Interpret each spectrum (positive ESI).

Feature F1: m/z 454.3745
57.073; 106 / 71.088; 165 / 85.103; 123 / 89.061; 383 / 133.084; 493 / 141.161; 103 / 177.111; 255 = C8H17O4+ / 185.190; 383 = C12H25O+ / 195.121; 105 / 221.140; 135 / 229.214; 280 / 239.143; 142 / 245.207; 105 / 273.239; 660 / 273.263; 97 / 279.185; 144 / 283.173; 1104 = C12H27O7+ / 297.210; 116 / 349.296; 196 = C19H41O5+ / 379.297; 237 / 413.270; 426 / 419.337; 502 = C23H47O6+ / 437.347; 4587 = C23H49O7+ / 454.372; 10000 = C23H52NO7+ precursor
C23H52NO7+; most likely C23H48O7 as [M+NH4]+. No structure assigned. Likely class: Organooxygen compounds. Estimated probability 0.95. Observed at 1.3 min.
Candidates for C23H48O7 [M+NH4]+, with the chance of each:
  CCCCCCCCCCCOCCOCCOCCOCCOCCOCCO, p=38%
  CCCCCCCCCCOCCOCCOCCOCCOCCOCCOC, p=19%
  other, p=43%

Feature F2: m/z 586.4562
89.060; 180 = C4H9O2+ / 117.087; 57 / 133.086; 343 = C6H13O3+ / 177.109; 266 / 221.131; 102 / 243.233; 109 = C15H31O2+ / 265.164; 85 = C12H25O6+ / 283.175; 71 = C12H27O7+ / 285.149; 53 / 287.261; 125 = C20H33N+• / 325.182; 50 / 371.233; 73 / 411.276; 57 / 415.253; 638 = C18H39O10+ / 569.423; 1138 = C29H61O10+ / 584.584; 51 / 586.449; 10000 = C29H64NO10+ precursor
C29H64NO10+; most likely C29H60O10 as [M+NH4]+. No structure assigned. Likely class: Organooxygen compounds. Estimated probability 0.94. Observed at 1.3 min.
Candidates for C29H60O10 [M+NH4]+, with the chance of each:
  CCCCCCCCCCCOCCOCCOCCOCCOCCOCCOCCOCCOCCO, p=24%
  CCCCCCCCCC(C)OCCOCCOCCOCCOCCOCCOCCOCCOCCO (in silico), p=5%
  other, p=71%

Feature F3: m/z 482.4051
89.061; 1114 / 133.086; 1779 / 177.112; 1014 / 195.122; 240 / 239.150; 318 / 283.176; 8281 = C12H27O7+ / 465.381; 3083 = C25H53O7+ / 482.406; 10000 = C25H56NO7+ precursor
C25H56NO7+; most likely C25H52O7 as [M+NH4]+. No structure assigned. Likely class: Organooxygen compounds. Estimated probability 0.94. Observed at 2.1 min.
Candidates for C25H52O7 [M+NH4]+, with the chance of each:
  CCCCCCCCCCCCCOCCOCCOCCOCCOCCOCCO, p=22%
  CCCCCCCCCCCC(C)OCCOCCOCCOCCOCCOCCO (in silico), p=10%
  other, p=68%

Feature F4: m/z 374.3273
69.071; 254 / 81.071; 271 / 83.087; 325 / 95.087; 348 / 97.102; 305 / 109.100; 236 / 121.101; 723 = C9H13+ / 123.118; 210 / 135.118; 853 = C10H15+ / 149.133; 504 = C11H17+ / 151.147; 201 / 163.149; 208 / 165.164; 220 / 247.242; 2800 = C18H31+ / 265.253; 6357 = C18H33O+ / 283.264; 1019 = C18H35O2+ / 339.290; 10000 = C21H39O3+ / 357.301; 9995 = C21H41O4+ / 374.326; 2411 = C21H44NO4+ precursor
[M+NH4]+ of MG 18:1, C21H40O4. Estimated probability 0.91. Observed at 2.8 min.

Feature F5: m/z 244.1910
55.057; 1278 / 67.057; 941 / 69.070; 781 = C5H9+ / 71.051; 704 / 79.055; 1631 = C6H7+ / 81.070; 1444 = C6H9+ / 83.085; 1604 = C6H11+ / 93.068; 705 / 95.088; 1120 / 117.073; 678 / 131.086; 2058 = C10H11+ / 133.105; 723 / 143.055; 1249 / 149.132; 1230 = C11H17+ / 163.147; 3887 = C12H19+ / 173.126; 1580 / 180.171; 1332 / 181.158; 1365 = C12H21O+ / 184.077; 1063 / 198.186; 882 = C12H24NO+ / 208.173; 1711 / 209.112; 906 / 209.155; 2266 / 226.179; 6494 = C13H24NO2+ / 227.134; 787 / 227.165; 3855 = C13H23O3+ / 227.246; 630 / 244.192; 10000 = C13H26NO3+ precursor
Composition C13H26NO3+; not identified further. Estimated probability 0.99. Observed at 3.0 min.

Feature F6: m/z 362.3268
57.072; 287 / 71.088; 358 / 85.102; 247 / 95.090; 205 / 97.100; 256 / 123.115; 277 / 253.256; 2815 / 271.257; 688 / 295.228; 522 / 302.147; 377 / 302.189; 245 / 309.239; 338 / 327.229; 216 / 327.289; 10000 = C20H39O3+ / 344.226; 422 / 345.260; 498 / 345.298; 7612 = C20H41O4+
Composition C20H44NO4+; not identified further. Another ion of the same compound would help confirm this. Estimated probability 0.91. Observed at 3.3 min.

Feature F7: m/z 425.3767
105.068; 166 / 109.102; 175 / 121.102; 214 = C9H13+ / 123.114; 144 / 133.102; 237 = C10H13+ / 135.115; 333 / 137.133; 390 = C10H17+ / 147.119; 157 / 149.132; 224 = C11H17+ / 151.149; 279 = C11H19+ / 159.111; 218 / 161.131; 206 / 163.146; 272 / 175.147; 200 = C13H19+ / 177.174; 277 / 201.161; 168 / 203.171; 270 / 229.197; 555 / 231.216; 239 / 240.155; 201 / 259.241; 278 = C19H31+ / 271.245; 249 / 351.297; 162 / 369.312; 166 / 407.278; 218 / 407.368; 2017 = C30H47+ / 408.345; 424 / 425.378; 10000 = C30H49O+ precursor
Composition C30H49O+; not identified further. Estimated probability 1.00. Observed at 3.6 min.

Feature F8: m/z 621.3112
213.163; 93 / 215.142; 263 = C15H19O+ / 223.052; 818 = C11H12O3P+ / 241.063; 109 / 241.194; 100 / 243.174; 138 / 271.205; 665 = C19H27O+ / 279.115; 867 = C15H20O3P+ / 297.125; 119 / 335.177; 1014 / 377.094; 88 / 397.061; 289 = C17H19O7P2+ / 433.152; 365 = C19H31O7P2+ / 453.123; 1434 = C21H27O7P2+ / 509.185; 4341 = C25H35O7P2+ / 565.247; 3123 = C29H43O7P2+ / 619.332; 105 / 621.309; 10000 = C33H51O7P2+ precursor
C33H51O7P2+; most likely C33H50O7P2 as [M+H]+. No structure assigned. Likely class: Benzene and substituted derivatives. Estimated probability 0.94. Observed at 4.7 min.
Candidates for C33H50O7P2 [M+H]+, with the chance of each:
  CC(C)(C)c1ccc(OP2OCC3(CO2)COP(=O)(Oc2ccc(C(C)(C)C)cc2C(C)(C)C)OC3)c(C(C)(C)C)c1, p=30%
  CC(C)(C)c1ccc(OP2(=O)OCC3(CO2)COP(=O)(c2ccc(C(C)(C)C)cc2C(C)(C)C)OC3)c(C(C)(C)C)c1 (in silico), p=4%
  other, p=66%

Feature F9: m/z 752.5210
146.982; 146 = C2H5NaO4P+ / 184.073; 169 / 547.470; 268 / 569.452; 1031 / 693.445; 1312 = C37H67NaO8P+ / 694.530; 195 / 752.519; 10000 = C40H76NNaO8P+ precursor
C40H76NNaO8P+; most likely C40H76NO8P as [M+Na]+. No structure assigned. Likely class: Glycerophospholipids. Estimated probability 0.98. Observed at 5.5 min.

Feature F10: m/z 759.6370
184.073; 2529 = C5H15NO4P+ / 185.075; 64 / 603.534; 300 / 604.537; 2720 / 616.536; 58 / 618.542; 61 / 618.567; 55 / 741.620; 61 / 759.630; 10000 = C43H88N2O6P+ precursor
Level 3: SM 38:1;O2 | C43H87N2O6P | [M+H]+. Observed at 6.9 min.

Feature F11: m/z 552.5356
264.267; 1262 = C18H34N+ / 266.283; 584 = C18H36N+ / 278.284; 6514 = C19H36N+ / 296.292; 956 / 504.514; 345 / 516.512; 1126 = C35H66NO+ / 534.524; 10000 = C35H68NO2+ / 552.535; 2744 = C35H70NO3+ precursor
C35H70NO3+; most likely C35H69NO3 as [M+H]+. No structure assigned. Likely class: Sphingolipids. Estimated probability 0.98. Observed at 7.0 min.

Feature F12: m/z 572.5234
299.228; 200 / 309.278; 10000 = C20H37O2+ / 383.325; 219 / 415.343; 1030 = C24H47O5+ / 537.474; 536 / 555.497; 1155 = C34H67O5+ / 572.524; 6719 = C34H70NO5+ precursor
C34H70NO5+; most likely C34H66O5 as [M+NH4]+. No structure assigned. Likely class: Fatty Acyls. Estimated probability 0.99. Observed at 7.3 min.
Candidates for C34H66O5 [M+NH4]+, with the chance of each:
  CCCCCCCCC=CCCCCCCCC(=O)OCCOCCOCCOCCCCCCCCCC (in silico), p=20%
  other, p=80%

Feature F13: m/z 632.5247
121.105; 412 / 135.118; 406 / 137.132; 204 / 145.101; 360 / 159.115; 314 / 201.161; 248 / 271.239; 801 / 283.262; 252 / 289.242; 291 / 289.256; 1084 / 309.242; 7046 = C19H33O3+ / 311.256; 490 = C19H35O3+ / 333.244; 228 / 339.293; 1247 = C24H37N+• / 350.304; 514 = C22H40NO2+ / 363.288; 4266 = C23H39O3+ / 443.323; 210 / 523.429; 514 / 597.490; 10000 = C39H65O4+ / 615.494; 3790 / 615.587; 247
Lipid: DG 16:2_20:3 (C39H66O5, [M+NH4]+). Observed at 7.3 min.

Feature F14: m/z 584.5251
211.203; 210 / 265.252; 204 / 285.241; 6587 = C17H33O3+ / 311.257; 1437 = C19H35O3+ / 313.273; 1696 = C19H37O3+ / 339.289; 6860 = C21H39O3+ / 549.486; 10000 = C35H65O4+ / 567.497; 1233 = C35H67O5+ / 584.523; 2539 = C35H70NO5+ precursor
diacylglycerol; DG 14:0_18:1; C35H66O5; [M+NH4]+. Observed at 7.4 min.

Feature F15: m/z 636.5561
245.227; 247 / 263.237; 412 = C18H31O+ / 265.252; 240 / 311.259; 1506 = C19H35O3+ / 337.274; 5859 = C21H37O3+ / 339.289; 7539 = C21H39O3+ / 365.305; 1313 = C23H41O3+ / 601.518; 10000 = C39H69O4+ / 619.530; 2888 = C39H71O5+ / 636.555; 3406 = C39H74NO5+ precursor
Fragments are those of a diacylglycerol. Mass fits DG 18:1_18:2, C39H70O5, as [M+NH4]+. Observed at 7.7 min.

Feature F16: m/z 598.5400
299.258; 1799 = C18H35O3+ / 311.258; 604 = C19H35O3+ / 313.273; 2233 = C19H37O3+ / 325.273; 1066 = C20H37O3+ / 327.289; 1108 = C20H39O3+ / 339.289; 1813 = C21H39O3+ / 563.503; 10000 = C36H67O4+ / 581.510; 654 / 598.540; 2646 = C36H72NO5+ precursor
C36H72NO5+; most likely C36H68O5 as [M+NH4]+. No structure assigned. Likely class: Glycerolipids. Estimated probability 1.00. Observed at 7.8 min.

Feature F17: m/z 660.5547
203.179; 172 / 267.211; 137 / 269.228; 213 / 271.242; 276 = C20H31+ / 285.222; 224 / 287.236; 427 = C20H31O+ / 289.251; 162 / 295.242; 406 = C22H31+ / 311.257; 322 = C19H35O3+ / 313.273; 6113 = C19H37O3+ / 337.273; 1764 = C21H37O3+ / 339.290; 1995 = C21H39O3+ / 341.304; 1156 = C21H41O3+ / 359.259; 249 = C23H35O3+ / 361.275; 423 = C23H37O3+ / 363.288; 536 = C23H39O3+ / 387.288; 1057 = C25H39O3+ / 551.485; 142 / 559.469; 129 / 625.519; 3103 = C41H69O4+ / 643.531; 4958 = C41H71O5+ / 660.556; 10000 = C41H74NO5+ precursor
Fragments are those of a diacylglycerol. Mass fits DG 38:5, C41H70O5, as [M+NH4]+. Only the total of carbons and double bonds is known. Observed at 7.8 min.

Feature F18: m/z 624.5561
299.260; 285 / 313.275; 734 = C19H37O3+ / 325.273; 1748 = C20H37O3+ / 327.288; 1476 = C20H39O3+ / 337.273; 462 = C21H37O3+ / 339.290; 3245 = C21H39O3+ / 351.288; 236 / 353.304; 221 / 589.518; 10000 = C38H69O4+ / 607.529; 528 = C38H71O5+ / 624.554; 3879 = C38H74NO5+ precursor
[M+NH4]+ of DG 35:2, C38H70O5 (rule-based lipid annotation). Observed at 7.9 min.

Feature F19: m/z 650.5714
277.253; 244 / 299.258; 320 / 325.274; 1235 = C20H37O3+ / 327.289; 229 / 337.275; 210 / 339.290; 5498 = C21H39O3+ / 351.290; 4092 = C22H39O3+ / 353.306; 317 / 365.305; 1100 = C23H41O3+ / 391.322; 242 / 615.535; 10000 = C40H71O4+ / 633.545; 2703 = C40H73O5+ / 650.571; 5820 = C40H76NO5+ precursor
diacylglycerol; DG 18:1_19:2; C40H72O5; [M+NH4]+. Observed at 7.9 min.

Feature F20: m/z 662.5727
121.102; 265 / 131.086; 219 / 133.102; 240 / 135.117; 249 / 171.117; 203 / 173.133; 210 / 189.164; 307 / 203.180; 1066 = C15H23+ / 205.196; 506 = C15H25+ / 259.242; 235 / 265.253; 234 / 269.227; 1646 = C20H29+ / 271.243; 1171 = C20H31+ / 285.278; 243 / 287.238; 2573 = C20H31O+ / 289.253; 1874 = C20H33O+ / 339.289; 8813 = C21H39O3+ / 341.305; 10000 = C21H41O3+ / 361.275; 3054 = C23H37O3+ / 363.290; 2134 = C23H39O3+ / 627.534; 7168 = C41H71O4+ / 645.545; 3655 = C41H73O5+ / 662.571; 2568 = C41H76NO5+ precursor
DG 38:4, C41H72O5, [M+NH4]+; diacylglycerol by its class-specific fragments. Observed at 8.0 min.

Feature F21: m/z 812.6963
184.073; 2355 = C9H12O4+• / 284.294; 387 / 627.532; 1214 / 632.632; 5791 = C42H82NO2+ / 648.558; 203 / 650.643; 10000 = C42H84NO3+ / 671.602; 1628 / 753.559; 519 / 753.597; 288 / 794.688; 807 = C48H92NO7+ / 812.698; 5529 = C48H94NO8+ precursor
C48H94NO8+; most likely C48H93NO8 as [M+H]+. No structure assigned. Likely class: Sphingolipids. Estimated probability 0.96. Observed at 8.1 min.

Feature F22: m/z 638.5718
265.253; 366 / 313.275; 1226 = C19H37O3+ / 339.290; 4751 = C21H39O3+ / 341.306; 283 / 365.306; 663 = C23H41O3+ / 367.321; 211 / 603.534; 10000 = C39H71O4+ / 621.546; 893 = C39H73O5+ / 638.571; 1195 = C39H76NO5+ precursor
Head-group and chain ions give diacylglycerol: DG 18:1_18:1, C39H72O5, [M+NH4]+. Observed at 8.1 min.

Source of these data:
Organism: Homo sapiens
This injection: method: positive mode QTOF lipidomics; material: cultured hepatoma cells; treatment: oleic acid 200 uM; time: 24 h; medium: delipidated serum DMEM; genotype: non-targeting shRNA control; strain: HuH-7 Lok
Data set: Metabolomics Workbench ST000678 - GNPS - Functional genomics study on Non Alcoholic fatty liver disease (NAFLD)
Tags: Metabolomics Workbench, ST000678, MS analysis
